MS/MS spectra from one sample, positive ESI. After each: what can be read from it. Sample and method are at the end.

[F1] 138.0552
78.0344 646 C5H4N+ loss of C2H4O2
79.0406 126
80.0488 31 C5H6N+ loss of C2H2O2
82.0414 30
91.0540 67
92.0247 35
92.0500 116 C6H6N+ loss of CH2O2
93.0573 204 C6H7N+•
94.0413 55
94.0654 690 C6H8N+ loss of CO2
95.0670 53
96.0450 432
97.0477 33
106.0286 33
107.0499 51
110.0350 120
110.0613 36
119.0355 203
120.0397 30
124.0399 23
136.0614 26
138.0554 999 precursor
Annotation: Level 3: C7H7NO2 | [M+H]+ | Homarine or isomer | C[n+]1ccccc1C(=O)[O-]. (Organoheterocyclic compounds / Pyridines and derivatives). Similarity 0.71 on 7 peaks. Retention 0.5 min.

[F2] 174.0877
84.9582 54
90.9047 101
96.0445 182 C5H6NO+ loss of CH6N2O2
98.9836 58
114.0554 999 C5H8NO2+ loss of CH4N2O
122.0190 56
128.0819 59 C5H10N3O+ loss of CH2O2
172.1305 56
Annotation: Ion formula C6H12N3O3+; adduct and structure open. Retention 0.6 min.

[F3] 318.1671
84.0443 352 C4H6NO+
84.0825 111
86.0972 999 C5H12N+
88.0398 79 C3H6NO2+
90.0555 111 C3H8NO2+
102.0555 458 C4H8NO2+
110.0705 164
112.0872 101 C5H10N3+
115.0523 79
116.0700 164 C5H10NO2+
124.0815 69
129.1029 158 C6H13N2O+ loss of C7H11NO5
130.0502 424 C5H8NO3+ loss of C8H16N2O3
136.0769 92 C8H10NO+ loss of C5H14N2O5
138.0558 123 C7H8NO2+ loss of C6H16N2O4
142.1221 234 C8H16NO+ loss of C5H8N2O5
143.1183 269 C7H15N2O+ loss of C6H9NO5
147.0755 140
152.1068 96 C9H14NO+ loss of C4H10N2O5
155.0819 125 C7H11N2O2+ loss of C6H13NO4
155.1171 84
157.0607 79 C6H9N2O3+ loss of C7H15NO3
157.1328 178
170.0430 73
175.1173 131
183.1141 114 C9H15N2O2+ loss of C4H9NO4
187.0713 591 C7H11N2O4+ loss of C6H13NO2
187.1442 651 C9H19N2O2+ loss of C4H5NO4
188.0750 89
193.0019 93
201.0865 615 C8H13N2O4+ loss of C5H11NO2
201.1230 258 C9H17N2O3+ loss of C4H7NO3
202.0878 81
205.0850 88
208.0135 140
215.1388 165 C10H19N2O3+ loss of C3H5NO3
Annotation: C13H24N3O6+; most likely C13H23N3O6 as [M+H]+. No structure assigned. Retention 0.9 min.

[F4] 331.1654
103.0545 31
120.0809 999 C8H10N+
121.0843 102
131.0493 31
149.0600 36
166.0865 367 C9H12NO2+ loss of C9H11NO2
Annotation: Ion formula C18H23N2O4+; adduct and structure open. Likely class: Carboxylic acids and derivatives. Retention 1.2 min.
Candidates for C9H11NO2 [2M+H]+, with the chance of each: Phenylalanine, NC(Cc1ccccc1)C(=O)O: 0.30; other: 0.70

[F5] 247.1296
84.0805 109 C5H10N+ loss of C5H9NO5
85.0413 111
86.0971 999 C5H12N+ loss of C5H7NO5
87.0568 60
87.1002 87
88.0392 374 C3H6NO2+ loss of C7H13NO3
96.0809 140
98.0238 162 C4H4NO2+ loss of C6H15NO3
98.1015 32
110.0242 631 C5H4NO2+ loss of C5H15NO3
110.0699 91
110.0960 79
113.1077 598 C6H13N2+ loss of C4H6O5
114.0541 34
115.0749 36
124.0396 203 C6H6NO2+ loss of C4H13NO3
124.0747 38
132.1015 191 C6H14NO2+ loss of C4H5NO3
136.0639 55
138.0916 87
141.1025 779 C7H13N2O+ loss of C3H6O4
142.0875 47
142.1031 61
155.1197 48
156.0735 31
156.1028 285 C8H14NO2+ loss of C2H5NO3
157.1051 69
166.0863 516 C9H12NO2+ loss of CH7NO3
167.0894 42
169.0975 39 C8H13N2O2+ loss of C2H6O3
184.0997 40
187.1081 107 C8H15N2O3+ loss of C2H4O2
201.1231 170 C9H17N2O3+ loss of CH2O2
212.0889 62
Annotation: Tentative: aspartylleucine (C10H18N2O5, [M+H]+), O=C(O)CC(N)C(=O)NC(CC(C)C)C(=O)O, or a close isomer. Compound class: Organic acids and derivatives / Carboxylic acids and derivatives. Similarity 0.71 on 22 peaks. Retention 1.4 min.

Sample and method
Species: Kyphosus
Acquired on: maXis
Extract: 50% MeOH/H2O
Method: polar C18, ESI positive, DDA, maXis HD
Gut section: midgut 3
Material: gut digesta
Data set: Fishgut Samples from Kona June 2019
Keywords: fish, gut, GI tract, pyloric caecum, stomach
